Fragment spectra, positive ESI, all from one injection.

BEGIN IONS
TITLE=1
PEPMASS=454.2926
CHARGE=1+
57.0704 4 C4H9+
62.0604 8 C2H8NO+
81.0700 5 C6H9+
95.0855 6 C7H11+
109.1013 4 C8H13+
155.0104 5 C3H8O5P+
282.2786 100 C18H36NO+ (C3H9O6P lost)
283.2820 21
313.2729 29 C19H37O3+ (C2H8NO4P lost)
314.2768 6
END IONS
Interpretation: [M+H]+ of C21H44NO7P. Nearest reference: LPE 16:0; the fit is partial. The spectrum gives chain length, not branching or attachment site. Eluted at 5.1 min.

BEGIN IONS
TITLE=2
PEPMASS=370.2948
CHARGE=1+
59.0608 18
60.0812 12 C3H10N+
81.0700 4
85.0285 100 C4H5O2+
86.0318 4
95.0855 5 C7H11+
121.1011 5
124.0867 3
311.2218 7 C18H31O4+ (C3H9N lost)
370.2955 47 precursor
END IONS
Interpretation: Fragments are those of a acylcarnitine. Mass fits CAR 14:1, C21H39NO4, as [M+H]+. Eluted at 4.9 min.

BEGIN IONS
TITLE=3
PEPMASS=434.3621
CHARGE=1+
81.0700 69 C6H9+
95.0855 74 C7H11+
107.0854 40 C8H11+
109.1013 48 C8H13+
112.9998 85
133.1012 36 C10H13+
135.1168 37 C10H15+
169.0260 83
357.2789 100 C24H37O2+ (C3H11NO lost)
399.3257 85 C27H43O2+ (H2O + NH3 lost)
END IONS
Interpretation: Composition C27H48NO3+; not identified further. Confidence 0.99. Eluted at 4.9 min.

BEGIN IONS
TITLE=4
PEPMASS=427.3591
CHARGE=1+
81.0700 61 C6H9+
95.0855 100 C7H11+
107.0855 62 C8H11+
109.1011 88 C8H13+
119.0855 85 C9H11+
121.1011 83
149.0961 73 C10H13O+
161.1324 63 C12H17+
201.1636 72 C15H21+
219.1744 88 C15H23O+
END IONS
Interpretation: Composition C29H47O2+; not identified further. Class: Prenol lipids. Confidence 1.00. Eluted at 5.0 min.

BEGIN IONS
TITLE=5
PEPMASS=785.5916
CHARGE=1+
135.1167 6 C10H15+
149.1325 5 C11H17+
161.1326 5 C12H17+
195.1378 6 C12H19O2+
215.1796 8 C16H23+
221.1537 5 C14H21O2+
321.2575 6 C24H33+
339.2683 13 C24H35O+
357.2790 100 C24H37O2+
358.2823 24
END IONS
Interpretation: Composition C48H81O8+; not identified further. Class: Steroids and steroid derivatives. Confidence 1.00. Eluted at 5.0 min.
Chance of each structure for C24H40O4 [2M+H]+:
Deoxycholic acid, CC(CCC(=O)O)C1CCC2C3CCC4CC(O)CCC4(C)C3CC(O)C12C: 0.30
ChenoDeoxyCholic acid, CC(CCC(=O)O)C1CCC2C3C(O)CC4CC(O)CCC4(C)C3CCC12C: 0.13
Hyodeoxycholic acid, CC(CCC(=O)O)C1CCC2C3CC(O)C4CC(O)CCC4(C)C3CCC12C: 0.05
CC(CCC(=O)O)C1CCC2C3CCC4CC(O)CCC4(C)C3C(O)CC12C: 0.04
1beta,3alpha-Dihydroxy-5beta-cholan-24-oic Acid, CC(CCC(=O)O)C1CCC2C3CCC4CC(O)CC(O)C4(C)C3CCC12C: 0.03
something else: 0.45

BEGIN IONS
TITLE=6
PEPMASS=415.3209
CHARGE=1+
81.0701 19 C6H9+
95.0855 21 C7H11+
107.0855 13 C8H11+
109.1012 15 C8H13+
119.0855 100 C9H11+
121.1012 14
135.1169 14 C10H15+
147.1165 11 C11H15+
161.1323 15 C12H17+
415.3211 31 precursor
END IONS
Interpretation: Composition C27H43O3+; not identified further. Class: Steroids and steroid derivatives. Confidence 1.00. Eluted at 4.9 min.

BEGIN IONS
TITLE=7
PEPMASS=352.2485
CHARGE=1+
67.0546 35 C5H7+
81.0700 52 C6H9+
93.0698 38 C7H9+
95.0855 52 C7H11+
107.0853 33 C8H11+
121.1011 30
261.2210 33 C18H29O+ (C2H5NO3 lost)
292.2261 56 C18H30NO2+ (C2H4O2 lost)
293.2060 41
352.2492 100 precursor
END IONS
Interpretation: Composition C20H34NO4+; not identified further. Confidence 1.00. Eluted at 5.1 min.

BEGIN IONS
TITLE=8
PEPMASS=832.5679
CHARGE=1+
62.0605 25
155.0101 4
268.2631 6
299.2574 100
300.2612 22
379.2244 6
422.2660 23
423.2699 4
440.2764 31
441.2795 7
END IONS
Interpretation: Unknown. Eluted at 5.0 min.

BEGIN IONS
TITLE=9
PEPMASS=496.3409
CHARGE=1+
81.0701 3
86.0965 10 C5H12N+
95.0853 2
98.9841 3
104.1069 4 C5H14NO+
124.9997 4 C2H6O4P+
155.0104 11 C3H8O5P+
184.0733 100 C5H15NO4P+
185.0768 4
479.3152 3
END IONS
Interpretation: Lipid: LPC 16:0 (C24H50NO7P, [M+H]+). The spectrum gives chain length, not branching or attachment site. Eluted at 5.1 min.

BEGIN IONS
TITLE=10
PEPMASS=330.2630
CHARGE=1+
69.0702 35 C5H9+
74.0603 100
81.0700 42 C6H9+
83.0856 32 C6H11+
93.0699 27 C7H9+
95.0855 54 C7H11+
97.1012 38 C7H13+
121.1011 42
277.2158 36 C18H29O2+ (2 H2O + NH3 lost)
295.2262 31 C18H31O3+ (H2O + NH3 lost)
END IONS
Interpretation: Composition C18H36NO4+; not identified further. Confidence 1.00. Eluted at 5.0 min.

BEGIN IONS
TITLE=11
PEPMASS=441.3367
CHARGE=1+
62.0605 26
81.0700 12 C6H9+
95.0855 20 C7H11+
109.1012 12 C8H13+
173.1324 13 C13H17+
177.1638 16 C13H21+
187.1481 27 C14H19+
233.1536 44 C15H21O2+
299.2573 100 C18H35O3+ (C11H10 lost)
300.2608 32
END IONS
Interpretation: Composition C29H45O3+; not identified further. Confidence 0.99. Eluted at 5.0 min.

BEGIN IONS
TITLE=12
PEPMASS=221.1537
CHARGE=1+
57.0703 32 C4H9+ (C10H12O2 lost)
58.0655 23
69.0702 36 C5H9+ (C9H12O2 lost)
109.1012 100 C8H13+ (C6H8O2 lost)
119.0491 26 C8H7O+ (C6H14O lost)
147.0440 57
153.0908 35 C9H13O2+ (C5H8 lost)
165.0547 38
178.1223 26
221.1543 50 precursor
END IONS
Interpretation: Composition C14H21O2+; not identified further. Confidence 1.00. Eluted at 5.1 min.

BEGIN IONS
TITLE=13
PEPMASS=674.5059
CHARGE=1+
57.0340 10 C3H5O+
59.0496 100 C3H7O+
81.0702 4 C6H9+
115.0753 4
117.0910 36 C6H13O2+
175.1324 17 C9H19O3+
188.0708 3
233.1749 3
525.1260 3
538.6408 3
END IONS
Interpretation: Best structure, with high confidence: PPG (11), CC(O)COC(C)COC(C)COC(C)COC(C)COC(C)COC(C)COC(C)COC(C)COC(C)COC(C)CO (C33H68O12, [M+NH4]+). Confidence 0.93. Eluted at 4.9 min.
Chance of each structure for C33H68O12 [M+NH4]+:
PPG (11), CC(O)COC(C)COC(C)COC(C)COC(C)COC(C)COC(C)COC(C)COC(C)COC(C)COC(C)CO: 0.93
something else: 0.07

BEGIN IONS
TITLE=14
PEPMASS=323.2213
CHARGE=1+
62.0605 7
69.0702 11 C5H9+
81.0701 15 C6H9+
95.0854 15 C7H11+
97.1013 7 C7H13+
107.0854 8 C8H11+
109.1013 8 C8H13+
123.0440 100 C7H7O2+
305.2111 47 C19H29O3+ (H2O lost)
306.2143 11
END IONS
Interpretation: Composition C19H31O4+; not identified further. Confidence 1.00. Eluted at 4.9 min.

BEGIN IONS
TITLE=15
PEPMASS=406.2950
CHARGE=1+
145.1010 10 C11H13+
147.1167 27 C11H15+
307.2413 7 C23H31+ (CH9NO4 lost)
325.2522 70 C23H33O+ (CH7NO3 lost)
326.2555 20
335.2364 8 C24H31O+ (H9NO3 lost)
353.2474 20 C24H33O2+ (2 H2O + NH3 lost)
371.2580 100 C24H35O3+ (H2O + NH3 lost)
372.2614 30
389.2686 18 C24H37O4+ (NH3 lost)
END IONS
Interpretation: Ion C24H40NO4+, likely [M+NH4]+ of C24H36O4; structure open. Class: Steroids and steroid derivatives. Confidence 0.98. Eluted at 4.8 min.
Chance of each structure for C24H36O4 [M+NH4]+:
3,12-Diketocholanic acid, CC(CCC(=O)O)C1CCC2C3CCC4CC(=O)CCC4(C)C3CC(=O)C12C: 0.45
3,7-Diketocholanic acid, CC(CCC(=O)O)C1CCC2C3C(=O)CC4CC(=O)CCC4(C)C3CCC12C: 0.07
something else: 0.48

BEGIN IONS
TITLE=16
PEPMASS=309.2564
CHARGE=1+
95.0855 8 C7H11+
107.0853 9 C8H11+
113.0596 12
145.1012 51 C11H13+ (C12H20 lost)
149.1325 17 C11H17+ (C12H16 lost)
199.1483 9 C15H19+ (C8H14 lost)
201.1635 9 C15H21+ (C8H12 lost)
213.1633 9 C16H21+ (C7H12 lost)
215.1795 8 C16H23+ (C7H10 lost)
309.2570 100 precursor
END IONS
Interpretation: Composition C23H33+; not identified further. Possibly formed in the source. Confidence 0.98. Eluted at 4.7 min.

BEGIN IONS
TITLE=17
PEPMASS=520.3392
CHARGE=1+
60.0812 3
86.0965 12 C5H12N+
104.1070 15 C5H14NO+
124.9998 5 C2H6O4P+
184.0733 100 C5H15NO4P+
185.0769 5
END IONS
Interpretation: lysophosphatidylcholine; LPC 18:2; C26H50NO7P; [M+H]+. The chain is known only by its carbons and double bonds. Eluted at 5.0 min.

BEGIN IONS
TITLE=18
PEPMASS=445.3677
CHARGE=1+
95.0856 100 C7H11+
107.0856 64 C8H11+
109.1011 63 C8H13+
119.0855 79 C9H11+
161.1325 63 C12H17+
189.1637 62 C14H21+
201.1638 76 C15H21+
219.1745 100 C15H23O+
409.3476 61 C29H45O+ (2 H2O lost)
427.3587 73 C29H47O2+ (H2O lost)
END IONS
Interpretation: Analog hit: Allobetulin | CC1(C)CCC23CCC4(C)C(CCC5C6(C)CCC(O)C(C)(C)C6CCC54C)C2C1OC3 | [M+H]+ | delta +1.9793 | +O -CH2. Formula C29H48O3, [M+H]+. The formula is firmer than the structure. Eluted at 5.0 min.

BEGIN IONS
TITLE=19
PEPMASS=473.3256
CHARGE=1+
95.0855 35 C7H11+
107.0855 23 C8H11+
109.1012 22 C8H13+
121.1012 36
149.1325 33 C11H17+
173.1325 25 C13H17+
175.1482 25 C13H19+
177.1637 100 C13H21+
189.1637 27 C14H21+
409.3102 28 C28H41O2+ (CH2O2 + H2O lost)
END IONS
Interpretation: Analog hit: Platanic acid | CC(=O)C1CCC2(C(=O)O)CCC3(C)C(CCC4C5(C)CCC(O)C(C)(C)C5CCC43C)C12 | [M+H]+ | delta +13.9793 | +O -H2. Formula C29H44O5, [M+H]+. Suggests CH2 oxidized to a carbonyl. The formula is firmer than the structure. Eluted at 4.9 min.

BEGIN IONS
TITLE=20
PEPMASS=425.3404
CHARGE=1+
95.0855 100 C7H11+
107.0855 67 C8H11+
109.1012 73 C8H13+
121.1012 76
133.1011 59 C10H13+
149.1325 57 C11H17+
159.1168 75 C12H15+
177.1638 83 C13H21+
189.1637 70 C14H21+
425.3416 58 precursor
END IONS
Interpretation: Composition C29H45O2+; not identified further. Confidence 1.00. Eluted at 4.9 min.

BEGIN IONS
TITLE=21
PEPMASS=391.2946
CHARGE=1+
91.0543 20 C7H7+
117.0699 43 C9H9+
134.0963 6 C9H12N+
149.0233 8 C8H5O3+
152.1070 100 C9H14NO+
153.1105 10
162.0914 9 C10H12NO+
205.1336 10 C12H17N2O+ (C11H22O2 lost)
373.2849 20 C23H37N2O2+ (H2O lost)
374.2878 6
END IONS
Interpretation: Composition C23H39N2O3+; not identified further. Confidence 0.99. Eluted at 5.1 min.

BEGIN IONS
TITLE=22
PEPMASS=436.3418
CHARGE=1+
81.0702 44 C6H9+
95.0856 44 C7H11+
107.0858 39 C8H11+
145.1009 46 C11H13+
159.1168 41 C12H15+
309.2567 88 C23H33+ (C3H13NO4 lost)
355.2628 96 C24H35O2+ (C2H11NO2 lost)
373.2733 100 C24H37O3+ (C2H9NO lost)
391.2840 45 C24H39O4+ (C2H7N lost)
436.3430 51 precursor
END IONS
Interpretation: Composition C26H46NO4+; not identified further. Class: Steroids and steroid derivatives. Confidence 0.91. Eluted at 4.7 min.

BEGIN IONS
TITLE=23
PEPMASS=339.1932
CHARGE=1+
62.0605 62
67.0546 45 C5H7+
69.0702 39 C5H9+
81.0699 71 C6H9+
93.0697 30 C7H9+
95.0854 70 C7H11+
109.1012 51 C8H13+
121.1013 37
321.1825 66 C20H26NaO2+ (H2O lost)
339.1934 100 precursor
END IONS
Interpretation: Ion C20H28NaO3+, likely [M+Na]+ of C20H28O3; structure open. Confidence 0.92. Eluted at 5.1 min.

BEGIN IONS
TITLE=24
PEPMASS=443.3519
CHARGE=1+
95.0855 100 C7H11+
107.0855 60 C8H11+
109.1012 65 C8H13+
119.0855 66 C9H11+
121.1011 84
133.1011 63 C10H13+
177.1637 98 C13H21+
187.1480 63 C14H19+
189.1640 60 C14H21+
234.1570 67
END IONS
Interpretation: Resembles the [M+H]+ spectrum of Betulonic acid (C=C(C)C1CCC2(C(=O)O)CCC3(C)C(CCC4C5(C)CCC(=O)C(C)(C)C5CCC43C)C12, m/z 455.3520); the precursor differs by -C. Likely C29H46O3, observed as [M+H]+. The scaffold is a hypothesis. Eluted at 4.9 min.

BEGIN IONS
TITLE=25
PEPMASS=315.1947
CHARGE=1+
76.0396 12
95.0855 4
147.0805 4 C10H11O+ (C10H16O2 lost)
187.1118 100 C13H15O+ (C7H12O2 lost)
188.1151 15
199.1117 8 C14H15O+ (C6H12O2 lost)
213.1275 5 C15H17O+ (C5H10O2 lost)
227.1434 6 C16H19O+ (C4H8O2 lost)
269.1898 7 C19H25O+ (CH2O2 lost)
315.1951 58 precursor
END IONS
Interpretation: 1,4a-dimethyl-9-oxo-7-propan-2-yl-3,4,10,10a-tetrahydro-2H-phenanthrene-1-carboxylic acid, C20H26O3, [M+H]+, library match (level 2). SMILES CC(C)c1ccc2c(c1)C(=O)CC1C(C)(C(=O)O)CCCC21C. Eluted at 5.1 min.

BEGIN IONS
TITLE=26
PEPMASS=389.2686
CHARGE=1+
145.1011 24 C11H13+
147.1167 61 C11H15+
161.1325 10 C12H17+
307.2409 14 C23H31+ (CH6O4 lost)
325.2522 100 C23H33O+ (CH2O2 + H2O lost)
326.2556 29
335.2366 14 C24H31O+ (3 H2O lost)
353.2476 26 C24H33O2+ (2 H2O lost)
371.2580 58 C24H35O3+ (H2O lost)
372.2615 18
END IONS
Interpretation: Composition C24H37O4+; not identified further. Class: Steroids and steroid derivatives. Confidence 1.00. Eluted at 4.8 min.

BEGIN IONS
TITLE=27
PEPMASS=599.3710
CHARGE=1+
81.0701 8 C6H9+
95.0855 8 C7H11+
146.0600 50 C9H8NO+
155.0102 9
174.0550 38 C10H8NO2+
192.0655 100 C10H10NO3+
193.0689 8
338.2771 17
355.2632 29 C24H35O2+
356.2669 7
END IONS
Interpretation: Ion C34H51N2O7+, likely [M+NH4]+ of C34H47NO7; structure open. Class: Steroids and steroid derivatives. Confidence 0.93. Eluted at 5.0 min.
Chance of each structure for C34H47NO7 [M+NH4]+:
CC(CCC(=O)O)C1CCC2C3C(O)CC4CC(OC(=O)CC5C(=O)Nc6ccccc65)CCC4(C)C3CC(O)C12C (in silico): 0.15
something else: 0.85

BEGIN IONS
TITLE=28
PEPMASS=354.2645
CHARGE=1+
81.0700 24 C6H9+
93.0699 19 C7H9+
95.0856 23 C7H11+
107.0857 15 C8H11+
147.1167 17 C11H15+
276.2313 23 C18H30NO+ (C2H6O3 lost)
277.2145 23 C18H29O2+ (C2H7NO2 lost)
294.2420 100 C18H32NO2+ (C2H4O2 lost)
295.2472 21
354.2670 43 precursor
END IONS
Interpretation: Composition C20H36NO4+; not identified further. Confidence 1.00. Eluted at 4.8 min.

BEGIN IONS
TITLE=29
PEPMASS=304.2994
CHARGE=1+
58.0656 20 C3H8N+
91.0542 56 C7H7+
92.0576 4
95.0856 2
109.1013 2
212.2372 28 C14H30N+ (C7H8 lost)
213.2406 4
245.1177 3
275.1278 4
304.2992 100 precursor
END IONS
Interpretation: Benzododecinium, CCCCCCCCCCCC[N+](C)(C)Cc1ccccc1 or a close isomer (C21H38N, [M]+). Confidence 0.93. Eluted at 5.1 min.
Chance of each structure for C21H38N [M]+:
Benzododecinium, CCCCCCCCCCCC[N+](C)(C)Cc1ccccc1: 0.93
something else: 0.07

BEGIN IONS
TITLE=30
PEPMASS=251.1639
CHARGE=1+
57.0704 15 C4H9+ (C11H14O3 lost)
81.0701 5 C6H9+ (C9H14O3 lost)
177.0911 7 C11H13O2+ (C4H10O lost)
179.1066 24 C11H15O2+ (C4H8O lost)
191.1065 100 C12H15O2+ (C3H8O lost)
192.1100 15
205.1226 6 C13H17O2+ (C2H6O lost)
233.1536 40 C15H21O2+ (H2O lost)
234.1570 8
251.1639 51 precursor
END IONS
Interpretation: Composition C15H23O3+; not identified further. Confidence 1.00. Eluted at 4.9 min.

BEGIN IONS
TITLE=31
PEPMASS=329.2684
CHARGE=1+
67.0546 49 C5H7+
69.0702 21 C5H9+
81.0700 98 C6H9+
95.0855 100 C7H11+
109.1012 67 C8H13+
121.1012 30
123.1168 36 C9H15+
135.1167 22 C10H15+ (C9H22O4 lost)
261.2209 30 C18H29O+ (CH8O3 lost)
279.2313 58 C18H31O2+ (CH6O2 lost)
END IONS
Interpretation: Ion C19H37O4+, likely [M+H]+ of C19H36O4; structure open. Confidence 0.86. Eluted at 5.2 min.

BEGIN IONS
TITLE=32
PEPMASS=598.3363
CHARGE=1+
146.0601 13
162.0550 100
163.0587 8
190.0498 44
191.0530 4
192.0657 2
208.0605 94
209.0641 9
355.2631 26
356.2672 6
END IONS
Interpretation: Unassigned. Eluted at 4.8 min.

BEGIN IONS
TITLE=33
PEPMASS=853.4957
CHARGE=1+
81.0337 20 C5H5O+
85.0285 12 C4H5O2+
95.0855 9 C7H11+
97.0284 20 C5H5O2+
109.0284 100 C6H5O2+
127.0389 80 C6H7O3+
169.0494 17 C8H9O4+
187.0600 50 C8H11O5+
229.0711 14 C10H13O6+
247.0810 26 C10H15O7+
END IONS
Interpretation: Ion C45H73O15+, likely [M+H]+ of C45H72O15; structure open. Confidence 0.96. Eluted at 4.8 min.

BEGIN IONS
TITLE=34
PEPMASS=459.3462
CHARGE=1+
95.0855 52 C7H11+
121.1011 44
173.1325 42 C13H17+
175.1481 39 C13H19+
177.1637 89 C13H21+
187.1480 88 C14H19+
189.1636 43 C14H21+
201.1636 47 C15H21+
233.1536 100 C15H21O2+
247.1691 40 C16H23O2+
END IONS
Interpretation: Composition C29H47O4+; not identified further. Class: Prenol lipids. Confidence 1.00. Eluted at 4.9 min.

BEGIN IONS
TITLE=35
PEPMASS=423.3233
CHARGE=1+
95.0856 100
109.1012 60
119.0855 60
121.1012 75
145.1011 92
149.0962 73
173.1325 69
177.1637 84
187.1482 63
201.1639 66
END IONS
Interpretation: No confident match or formula. Eluted at 5.0 min.

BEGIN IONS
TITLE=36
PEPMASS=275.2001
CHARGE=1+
67.0546 28 C5H7+
79.0544 26 C6H7+ (C12H20O2 lost)
105.0699 28 C8H9+ (C10H18O2 lost)
107.0856 33 C8H11+ (C10H16O2 lost)
109.1013 22 C8H13+ (C10H14O2 lost)
119.0856 28 C9H11+ (C9H16O2 lost)
133.1012 33 C10H13+ (C8H14O2 lost)
147.1169 22 C11H15+ (C7H12O2 lost)
149.0962 70 C10H13O+ (C8H14O lost)
275.2000 100 precursor
END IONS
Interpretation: Composition C18H27O2+; not identified further. Class: Fatty Acyls. Confidence 1.00. Eluted at 5.1 min.

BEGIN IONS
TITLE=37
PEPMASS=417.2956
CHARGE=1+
60.0448 16 C2H6NO+
106.0498 54 C3H8NO3+
116.0342 14 C4H6NO3+
145.0607 100 C5H9N2O3+
163.0713 10 C5H11N2O4+
237.2211 22 C16H29O+ (C5H12N2O5 lost)
266.2472 12 C17H32NO+ (C4H9NO5 lost)
312.2524 26 C18H34NO3+ (C3H7NO3 lost)
381.2748 10 C21H37N2O4+ (2 H2O lost)
399.2850 20 C21H39N2O5+ (H2O lost)
END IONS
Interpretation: Ion C21H41N2O6+, likely [M+H]+ of C21H40N2O6; structure open. Class: Carboxylic acids and derivatives. Confidence 1.00. Eluted at 5.1 min.
Chance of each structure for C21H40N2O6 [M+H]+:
CCCCCCCCCCCCCC(O)CC(=O)NCC(=O)NC(CO)C(=O)O (in silico): 0.15
CC(C)CCCCCCCCCCC(O)CC(=O)NCC(=O)NC(CO)C(=O)O (in silico): 0.06
something else: 0.79

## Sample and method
Organism: Mus musculus
MS platform: Q Exactive
Preparation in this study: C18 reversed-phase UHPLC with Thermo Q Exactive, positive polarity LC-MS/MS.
Study design: Untargeted metabolomics of mice exposed to sleep disruption.
Treatment: sleep disruption (group not specified)
Strain: C57BL/6N
Method: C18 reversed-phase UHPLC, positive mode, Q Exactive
Study: ONR MouseStudy
